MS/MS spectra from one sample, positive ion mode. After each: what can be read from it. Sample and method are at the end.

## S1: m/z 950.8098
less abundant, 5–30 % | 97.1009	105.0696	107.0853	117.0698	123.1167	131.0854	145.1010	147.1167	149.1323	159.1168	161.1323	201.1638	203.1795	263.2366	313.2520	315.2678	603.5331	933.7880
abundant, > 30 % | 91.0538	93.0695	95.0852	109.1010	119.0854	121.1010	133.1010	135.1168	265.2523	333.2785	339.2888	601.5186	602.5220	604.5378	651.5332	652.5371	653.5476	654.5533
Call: triacylglycerol; TG 58:7; C61H104O6; [M+NH4]+. Retention time: 27.3 min.
Assigned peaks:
91.0538 = C7H7+
93.0695 = C7H9+
95.0852 = C7H11+
97.1009 = C7H13+
105.0696 = C8H9+
107.0853 = C8H11+
109.1010 = C8H13+
117.0698 = C9H9+
119.0854 = C9H11+
121.1010 = C9H13+
123.1167 = C9H15+
131.0854 = C10H11+
133.1010 = C10H13+
135.1168 = C10H15+
145.1010 = C11H13+
147.1167 = C11H15+
149.1323 = C11H17+
159.1168 = C12H15+
161.1323 = C12H17+
201.1638 = C15H21+
203.1795 = C15H23+
263.2366 = C18H31O+
265.2523 = C18H33O+
313.2520 = C22H33O+
315.2678 = C22H35O+
333.2785 = C22H37O2+
339.2888 = C21H39O3+
601.5186 = C39H69O4+
603.5331 = C39H71O4+
651.5332 = C43H71O4+
653.5476 = C43H73O4+
933.7880 = C61H105O6+ (NH3 lost)

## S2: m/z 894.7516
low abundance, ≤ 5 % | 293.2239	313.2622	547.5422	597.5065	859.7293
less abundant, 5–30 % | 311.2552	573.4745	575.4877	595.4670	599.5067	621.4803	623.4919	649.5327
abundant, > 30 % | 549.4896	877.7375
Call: The ion is C57H100NO6+. Likely class: Glycerolipids. Confidence 1.00. Retention time: 26.7 min.
Assigned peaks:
549.4896 = C38H63NO+•
573.4745 = C36H63NO4+•

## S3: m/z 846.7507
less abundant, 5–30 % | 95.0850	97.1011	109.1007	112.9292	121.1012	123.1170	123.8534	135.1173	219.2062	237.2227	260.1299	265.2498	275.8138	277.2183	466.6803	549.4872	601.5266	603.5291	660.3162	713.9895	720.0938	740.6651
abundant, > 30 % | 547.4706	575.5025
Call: Lipid: TG 50:3 (C53H96O6, [M+NH4]+). Sum composition; the individual chains are not resolved. Retention time: 27.0 min.
Assigned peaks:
95.0850 = C7H11+
97.1011 = C7H13+
109.1007 = C8H13+
121.1012 = C9H13+
123.1170 = C9H15+
135.1173 = C10H15+
547.4706 = C35H63O4+
549.4872 = C35H65O4+
575.5025 = C37H67O4+

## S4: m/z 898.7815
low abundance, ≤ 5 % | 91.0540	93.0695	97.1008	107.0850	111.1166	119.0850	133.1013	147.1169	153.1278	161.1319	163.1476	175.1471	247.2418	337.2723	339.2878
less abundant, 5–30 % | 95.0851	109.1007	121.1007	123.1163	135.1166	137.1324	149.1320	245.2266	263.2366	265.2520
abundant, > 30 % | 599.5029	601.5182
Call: Lipid: TG 54:5 (C57H100O6, [M+NH4]+). Only the total of carbons and double bonds is known. Retention time: 27.1 min.
Assigned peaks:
95.0851 = C7H11+
107.0850 = C8H11+
109.1007 = C8H13+
121.1007 = C9H13+
123.1163 = C9H15+
135.1166 = C10H15+
137.1324 = C10H17+
149.1320 = C11H17+
161.1319 = C12H17+
163.1476 = C12H19+
245.2266 = C18H29+
263.2366 = C18H31O+
265.2520 = C18H33O+
337.2723 = C21H37O3+
339.2878 = C21H39O3+
599.5029 = C39H67O4+
601.5182 = C39H69O4+

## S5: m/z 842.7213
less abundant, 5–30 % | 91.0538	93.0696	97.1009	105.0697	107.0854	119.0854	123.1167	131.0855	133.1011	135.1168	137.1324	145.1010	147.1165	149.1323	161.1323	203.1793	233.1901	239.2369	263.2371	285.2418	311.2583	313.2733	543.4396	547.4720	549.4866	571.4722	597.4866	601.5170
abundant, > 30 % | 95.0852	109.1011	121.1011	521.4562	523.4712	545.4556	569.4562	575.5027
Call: [M+NH4]+ of TG 50:5, C53H92O6 (rule-based lipid annotation). Retention time: 26.4 min.
Assigned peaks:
91.0538 = C7H7+
93.0696 = C7H9+
95.0852 = C7H11+
97.1009 = C7H13+
105.0697 = C8H9+
107.0854 = C8H11+
109.1011 = C8H13+
119.0854 = C9H11+
121.1011 = C9H13+
123.1167 = C9H15+
131.0855 = C10H11+
133.1011 = C10H13+
135.1168 = C10H15+
137.1324 = C10H17+
145.1010 = C11H13+
147.1165 = C11H15+
149.1323 = C11H17+
161.1323 = C12H17+
203.1793 = C15H23+
233.1901 = C16H25O+
239.2369 = C16H31O+
263.2371 = C18H31O+
285.2418 = C17H33O3+
311.2583 = C19H35O3+
313.2733 = C19H37O3+
521.4562 = C33H61O4+
523.4712 = C33H63O4+
543.4396 = C35H59O4+
545.4556 = C35H61O4+
547.4720 = C35H63O4+
549.4866 = C35H65O4+
569.4562 = C37H61O4+
571.4722 = C37H63O4+
575.5027 = C37H67O4+
597.4866 = C39H65O4+
601.5170 = C39H69O4+

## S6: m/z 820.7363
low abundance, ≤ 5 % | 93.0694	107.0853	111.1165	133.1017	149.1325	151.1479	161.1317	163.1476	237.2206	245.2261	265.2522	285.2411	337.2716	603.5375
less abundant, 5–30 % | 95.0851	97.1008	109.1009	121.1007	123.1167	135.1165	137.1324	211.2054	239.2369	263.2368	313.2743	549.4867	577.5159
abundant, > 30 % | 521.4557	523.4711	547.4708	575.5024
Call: Lipid: TG 48:2 (C51H94O6, [M+NH4]+). Only the total of carbons and double bonds is known. Retention time: 27.1 min.
Assigned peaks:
95.0851 = C7H11+
97.1008 = C7H13+
109.1009 = C8H13+
111.1165 = C8H15+
121.1007 = C9H13+
123.1167 = C9H15+
135.1165 = C10H15+
137.1324 = C10H17+
149.1325 = C11H17+
211.2054 = C14H27O+
239.2369 = C16H31O+
263.2368 = C18H31O+
313.2743 = C19H37O3+
521.4557 = C33H61O4+
523.4711 = C33H63O4+
547.4708 = C35H63O4+
549.4867 = C35H65O4+
575.5024 = C37H67O4+

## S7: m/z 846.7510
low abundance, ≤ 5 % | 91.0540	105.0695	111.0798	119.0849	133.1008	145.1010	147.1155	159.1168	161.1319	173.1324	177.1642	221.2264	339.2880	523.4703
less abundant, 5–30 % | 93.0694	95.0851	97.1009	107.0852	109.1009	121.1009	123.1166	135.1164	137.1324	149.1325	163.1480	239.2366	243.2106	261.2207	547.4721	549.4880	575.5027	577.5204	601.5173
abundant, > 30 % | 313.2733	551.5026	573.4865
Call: triacylglycerol; TG 50:3; C53H96O6; [M+NH4]+. Retention time: 27.3 min.
Assigned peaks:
93.0694 = C7H9+
95.0851 = C7H11+
97.1009 = C7H13+
107.0852 = C8H11+
109.1009 = C8H13+
121.1009 = C9H13+
123.1166 = C9H15+
135.1164 = C10H15+
137.1324 = C10H17+
149.1325 = C11H17+
159.1168 = C12H15+
163.1480 = C12H19+
177.1642 = C13H21+
239.2366 = C16H31O+
243.2106 = C18H27+
261.2207 = C18H29O+
313.2733 = C19H37O3+
547.4721 = C35H63O4+
549.4880 = C35H65O4+
551.5026 = C35H67O4+
573.4865 = C37H65O4+
575.5027 = C37H67O4+
577.5204 = C37H69O4+
601.5173 = C39H69O4+

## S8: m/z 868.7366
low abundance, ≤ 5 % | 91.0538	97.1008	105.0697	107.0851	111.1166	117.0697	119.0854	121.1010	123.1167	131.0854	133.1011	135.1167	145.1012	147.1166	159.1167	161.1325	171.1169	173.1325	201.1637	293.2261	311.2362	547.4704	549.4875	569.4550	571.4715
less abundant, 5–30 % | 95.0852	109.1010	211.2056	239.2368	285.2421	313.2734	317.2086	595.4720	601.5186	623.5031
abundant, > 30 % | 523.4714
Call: Lipid: TG 52:6 (C55H94O6, [M+NH4]+). Only the total of carbons and double bonds is known. Retention time: 26.7 min.
Assigned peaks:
95.0852 = C7H11+
109.1010 = C8H13+
123.1167 = C9H15+
211.2056 = C14H27O+
239.2368 = C16H31O+
285.2421 = C17H33O3+
293.2261 = C22H29+
311.2362 = C22H31O+
313.2734 = C19H37O3+
523.4714 = C33H63O4+
595.4720 = C39H63O4+
601.5186 = C39H69O4+
623.5031 = C41H67O4+

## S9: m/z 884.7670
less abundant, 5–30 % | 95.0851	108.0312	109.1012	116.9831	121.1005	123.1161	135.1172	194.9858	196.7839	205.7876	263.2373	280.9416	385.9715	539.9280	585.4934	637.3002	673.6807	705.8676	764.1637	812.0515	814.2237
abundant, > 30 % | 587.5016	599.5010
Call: triacylglycerol; TG 53:5; C56H98O6; [M+NH4]+. Retention time: 26.9 min.
Assigned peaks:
95.0851 = C7H11+
109.1012 = C8H13+
121.1005 = C9H13+
123.1161 = C9H15+
135.1172 = C10H15+
263.2373 = C18H31O+
587.5016 = C38H67O4+
599.5010 = C39H67O4+

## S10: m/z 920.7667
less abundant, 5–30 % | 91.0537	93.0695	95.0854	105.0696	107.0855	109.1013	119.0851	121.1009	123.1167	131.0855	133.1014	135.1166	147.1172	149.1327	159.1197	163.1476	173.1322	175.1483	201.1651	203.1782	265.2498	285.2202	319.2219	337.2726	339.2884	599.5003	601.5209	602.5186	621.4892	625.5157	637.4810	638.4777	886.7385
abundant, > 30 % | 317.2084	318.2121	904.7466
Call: [M+NH4]+ of TG 56:8, C59H98O6 (rule-based lipid annotation). Sum composition; the individual chains are not resolved. Retention time: 26.6 min.
Assigned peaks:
91.0537 = C7H7+
93.0695 = C7H9+
95.0854 = C7H11+
105.0696 = C8H9+
107.0855 = C8H11+
109.1013 = C8H13+
119.0851 = C9H11+
121.1009 = C9H13+
123.1167 = C9H15+
131.0855 = C10H11+
133.1014 = C10H13+
135.1166 = C10H15+
147.1172 = C11H15+
149.1327 = C11H17+
163.1476 = C12H19+
173.1322 = C13H17+
175.1483 = C13H19+
203.1782 = C15H23+
285.2202 = C20H29O+
337.2726 = C21H37O3+
339.2884 = C21H39O3+
601.5209 = C42H67NO+•
621.4892 = C41H65O4+
637.4810 = C41H65O5+
638.4777 = C40H64NO5+

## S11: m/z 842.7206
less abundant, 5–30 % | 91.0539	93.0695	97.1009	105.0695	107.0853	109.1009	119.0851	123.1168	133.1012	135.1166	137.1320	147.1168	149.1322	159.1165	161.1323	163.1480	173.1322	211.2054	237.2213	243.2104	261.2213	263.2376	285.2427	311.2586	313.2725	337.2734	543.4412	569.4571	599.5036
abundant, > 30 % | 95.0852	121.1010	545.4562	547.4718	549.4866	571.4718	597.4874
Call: Lipid: TG 50:5 (C53H92O6, [M+NH4]+). Only the total of carbons and double bonds is known. Retention time: 26.3 min.
Assigned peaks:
91.0539 = C7H7+
93.0695 = C7H9+
95.0852 = C7H11+
97.1009 = C7H13+
105.0695 = C8H9+
107.0853 = C8H11+
109.1009 = C8H13+
119.0851 = C9H11+
121.1010 = C9H13+
123.1168 = C9H15+
133.1012 = C10H13+
135.1166 = C10H15+
137.1320 = C10H17+
147.1168 = C11H15+
149.1322 = C11H17+
159.1165 = C12H15+
161.1323 = C12H17+
163.1480 = C12H19+
173.1322 = C13H17+
211.2054 = C14H27O+
237.2213 = C16H29O+
243.2104 = C18H27+
261.2213 = C18H29O+
263.2376 = C18H31O+
285.2427 = C17H33O3+
311.2586 = C19H35O3+
313.2725 = C19H37O3+
337.2734 = C21H37O3+
543.4412 = C35H59O4+
545.4562 = C35H61O4+
547.4718 = C35H63O4+
549.4866 = C35H65O4+
569.4571 = C37H61O4+
571.4718 = C37H63O4+
597.4874 = C39H65O4+
599.5036 = C39H67O4+

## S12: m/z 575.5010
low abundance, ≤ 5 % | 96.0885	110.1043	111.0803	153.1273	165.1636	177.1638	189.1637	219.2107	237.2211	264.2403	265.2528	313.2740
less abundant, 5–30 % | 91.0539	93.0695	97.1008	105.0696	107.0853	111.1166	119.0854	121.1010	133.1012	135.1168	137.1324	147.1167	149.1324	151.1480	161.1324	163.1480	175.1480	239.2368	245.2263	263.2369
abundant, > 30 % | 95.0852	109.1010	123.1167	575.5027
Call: The ion is C37H67O4+. Likely class: Glycerolipids. Confidence 0.99. Retention time: 27.1 min.
Assigned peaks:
91.0539 = C7H7+
93.0695 = C7H9+
95.0852 = C7H11+
97.1008 = C7H13+
105.0696 = C8H9+
107.0853 = C8H11+
109.1010 = C8H13+
111.0803 = C7H11O+
111.1166 = C8H15+
119.0854 = C9H11+
121.1010 = C9H13+
123.1167 = C9H15+
133.1012 = C10H13+
135.1168 = C10H15+
137.1324 = C10H17+
147.1167 = C11H15+
149.1324 = C11H17+
151.1480 = C11H19+
153.1273 = C10H17O+
161.1324 = C12H17+
163.1480 = C12H19+
165.1636 = C12H21+
175.1480 = C13H19+
177.1638 = C13H21+
189.1637 = C14H21+
219.2107 = C16H27+
237.2211 = C16H29O+
239.2368 = C16H31O+
245.2263 = C18H29+
263.2369 = C18H31O+
265.2528 = C18H33O+
313.2740 = C19H37O3+
575.5027 = C37H67O4+ (precursor)

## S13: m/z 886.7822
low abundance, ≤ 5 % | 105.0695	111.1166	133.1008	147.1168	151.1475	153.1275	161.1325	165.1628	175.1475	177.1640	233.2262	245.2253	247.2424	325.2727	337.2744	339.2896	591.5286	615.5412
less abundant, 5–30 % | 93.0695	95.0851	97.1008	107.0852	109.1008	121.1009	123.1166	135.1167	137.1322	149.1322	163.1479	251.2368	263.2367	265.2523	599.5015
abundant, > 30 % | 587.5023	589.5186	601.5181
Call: triacylglycerol; TG 53:4; C56H100O6; [M+NH4]+. Retention time: 27.3 min.
Assigned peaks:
93.0695 = C7H9+
95.0851 = C7H11+
97.1008 = C7H13+
107.0852 = C8H11+
109.1008 = C8H13+
111.1166 = C8H15+
121.1009 = C9H13+
123.1166 = C9H15+
133.1008 = C10H13+
135.1167 = C10H15+
137.1322 = C10H17+
149.1322 = C11H17+
161.1325 = C12H17+
163.1479 = C12H19+
245.2253 = C18H29+
247.2424 = C18H31+
251.2368 = C17H31O+
263.2367 = C18H31O+
265.2523 = C18H33O+
339.2896 = C21H39O3+
587.5023 = C38H67O4+
589.5186 = C38H69O4+
599.5015 = C39H67O4+
601.5181 = C39H69O4+

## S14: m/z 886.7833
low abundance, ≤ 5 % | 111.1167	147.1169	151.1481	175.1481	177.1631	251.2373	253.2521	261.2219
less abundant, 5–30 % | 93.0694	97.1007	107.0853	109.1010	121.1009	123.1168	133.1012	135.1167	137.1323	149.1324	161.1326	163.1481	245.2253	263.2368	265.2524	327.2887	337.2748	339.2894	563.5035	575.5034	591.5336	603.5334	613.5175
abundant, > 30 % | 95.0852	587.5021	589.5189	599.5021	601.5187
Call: Level 3: TG 53:4 | C56H100O6 | [M+NH4]+. Sum composition; the individual chains are not resolved. Retention time: 27.4 min.
Assigned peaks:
93.0694 = C7H9+
95.0852 = C7H11+
97.1007 = C7H13+
107.0853 = C8H11+
109.1010 = C8H13+
111.1167 = C8H15+
121.1009 = C9H13+
123.1168 = C9H15+
133.1012 = C10H13+
135.1167 = C10H15+
137.1323 = C10H17+
149.1324 = C11H17+
151.1481 = C11H19+
161.1326 = C12H17+
163.1481 = C12H19+
175.1481 = C13H19+
177.1631 = C13H21+
245.2253 = C18H29+
251.2373 = C17H31O+
253.2521 = C17H33O+
261.2219 = C18H29O+
263.2368 = C18H31O+
265.2524 = C18H33O+
327.2887 = C20H39O3+
339.2894 = C21H39O3+
563.5035 = C36H67O4+
575.5034 = C37H67O4+
587.5021 = C38H67O4+
589.5189 = C38H69O4+
591.5336 = C38H71O4+
599.5021 = C39H67O4+
601.5187 = C39H69O4+
603.5334 = C39H71O4+
613.5175 = C40H69O4+

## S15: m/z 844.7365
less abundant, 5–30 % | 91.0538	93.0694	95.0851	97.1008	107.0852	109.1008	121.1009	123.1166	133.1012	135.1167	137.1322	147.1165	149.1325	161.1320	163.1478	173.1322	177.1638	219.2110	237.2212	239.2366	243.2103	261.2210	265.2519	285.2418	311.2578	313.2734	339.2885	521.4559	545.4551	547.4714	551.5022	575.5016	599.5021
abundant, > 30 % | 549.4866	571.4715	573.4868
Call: [M+NH4]+ of TG 50:4, C53H94O6 (rule-based lipid annotation). Only the total of carbons and double bonds is known. Retention time: 26.8 min.
Assigned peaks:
91.0538 = C7H7+
93.0694 = C7H9+
95.0851 = C7H11+
97.1008 = C7H13+
107.0852 = C8H11+
109.1008 = C8H13+
121.1009 = C9H13+
123.1166 = C9H15+
133.1012 = C10H13+
135.1167 = C10H15+
137.1322 = C10H17+
147.1165 = C11H15+
149.1325 = C11H17+
161.1320 = C12H17+
163.1478 = C12H19+
173.1322 = C13H17+
177.1638 = C13H21+
219.2110 = C16H27+
237.2212 = C16H29O+
239.2366 = C16H31O+
243.2103 = C18H27+
261.2210 = C18H29O+
265.2519 = C18H33O+
285.2418 = C17H33O3+
311.2578 = C19H35O3+
313.2734 = C19H37O3+
339.2885 = C21H39O3+
521.4559 = C33H61O4+
545.4551 = C35H61O4+
547.4714 = C35H63O4+
549.4866 = C35H65O4+
551.5022 = C35H67O4+
571.4715 = C37H63O4+
573.4868 = C37H65O4+
575.5016 = C37H67O4+
599.5021 = C39H67O4+

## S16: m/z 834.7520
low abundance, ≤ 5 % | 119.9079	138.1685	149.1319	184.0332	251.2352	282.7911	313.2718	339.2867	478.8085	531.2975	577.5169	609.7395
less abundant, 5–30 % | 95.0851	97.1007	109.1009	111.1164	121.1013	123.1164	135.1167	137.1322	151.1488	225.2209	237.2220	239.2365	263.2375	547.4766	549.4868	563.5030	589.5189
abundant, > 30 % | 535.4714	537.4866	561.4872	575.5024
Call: Level 3: TG 49:2 | C52H96O6 | [M+NH4]+. Sum composition; the individual chains are not resolved. Retention time: 27.3 min.
Assigned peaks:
95.0851 = C7H11+
97.1007 = C7H13+
109.1009 = C8H13+
111.1164 = C8H15+
121.1013 = C9H13+
123.1164 = C9H15+
135.1167 = C10H15+
137.1322 = C10H17+
151.1488 = C11H19+
225.2209 = C15H29O+
237.2220 = C16H29O+
239.2365 = C16H31O+
263.2375 = C18H31O+
535.4714 = C34H63O4+
537.4866 = C34H65O4+
549.4868 = C35H65O4+
561.4872 = C36H65O4+
563.5030 = C36H67O4+
575.5024 = C37H67O4+
577.5169 = C37H69O4+
589.5189 = C38H69O4+

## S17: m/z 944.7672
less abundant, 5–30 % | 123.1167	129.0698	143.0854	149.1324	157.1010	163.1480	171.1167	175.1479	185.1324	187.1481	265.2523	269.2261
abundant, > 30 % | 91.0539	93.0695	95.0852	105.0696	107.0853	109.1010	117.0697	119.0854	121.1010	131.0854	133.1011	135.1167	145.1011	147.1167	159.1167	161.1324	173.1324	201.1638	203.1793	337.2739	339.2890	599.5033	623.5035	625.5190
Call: Level 3: TG 58:10 | C61H98O6 | [M+NH4]+. Only the total of carbons and double bonds is known. Retention time: 26.5 min.
Assigned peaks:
91.0539 = C7H7+
93.0695 = C7H9+
95.0852 = C7H11+
105.0696 = C8H9+
107.0853 = C8H11+
109.1010 = C8H13+
117.0697 = C9H9+
119.0854 = C9H11+
121.1010 = C9H13+
123.1167 = C9H15+
129.0698 = C10H9+
131.0854 = C10H11+
133.1011 = C10H13+
135.1167 = C10H15+
143.0854 = C11H11+
145.1011 = C11H13+
147.1167 = C11H15+
149.1324 = C11H17+
157.1010 = C12H13+
159.1167 = C12H15+
161.1324 = C12H17+
163.1480 = C12H19+
171.1167 = C13H15+
173.1324 = C13H17+
175.1479 = C13H19+
185.1324 = C14H17+
187.1481 = C14H19+
201.1638 = C15H21+
203.1793 = C15H23+
265.2523 = C18H33O+
269.2261 = C20H29+
337.2739 = C21H37O3+
339.2890 = C21H39O3+
599.5033 = C39H67O4+
623.5035 = C41H67O4+
625.5190 = C41H69O4+

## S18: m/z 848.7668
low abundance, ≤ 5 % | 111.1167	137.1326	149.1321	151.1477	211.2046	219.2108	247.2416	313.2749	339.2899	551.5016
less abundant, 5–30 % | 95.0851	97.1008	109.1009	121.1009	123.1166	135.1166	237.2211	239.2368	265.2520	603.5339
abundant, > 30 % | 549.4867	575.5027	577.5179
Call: triacylglycerol; TG 50:2; C53H98O6; [M+NH4]+. Only the total of carbons and double bonds is known. Retention time: 27.4 min.
Assigned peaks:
95.0851 = C7H11+
97.1008 = C7H13+
109.1009 = C8H13+
121.1009 = C9H13+
123.1166 = C9H15+
135.1166 = C10H15+
149.1321 = C11H17+
237.2211 = C16H29O+
239.2368 = C16H31O+
247.2416 = C18H31+
265.2520 = C18H33O+
549.4867 = C35H65O4+
575.5027 = C37H67O4+
577.5179 = C37H69O4+
603.5339 = C39H71O4+

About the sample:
Sample origin: Homo sapiens
Material: plasma
Method: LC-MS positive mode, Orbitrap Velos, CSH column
Extract: modified Folch chloroform/methanol
Study: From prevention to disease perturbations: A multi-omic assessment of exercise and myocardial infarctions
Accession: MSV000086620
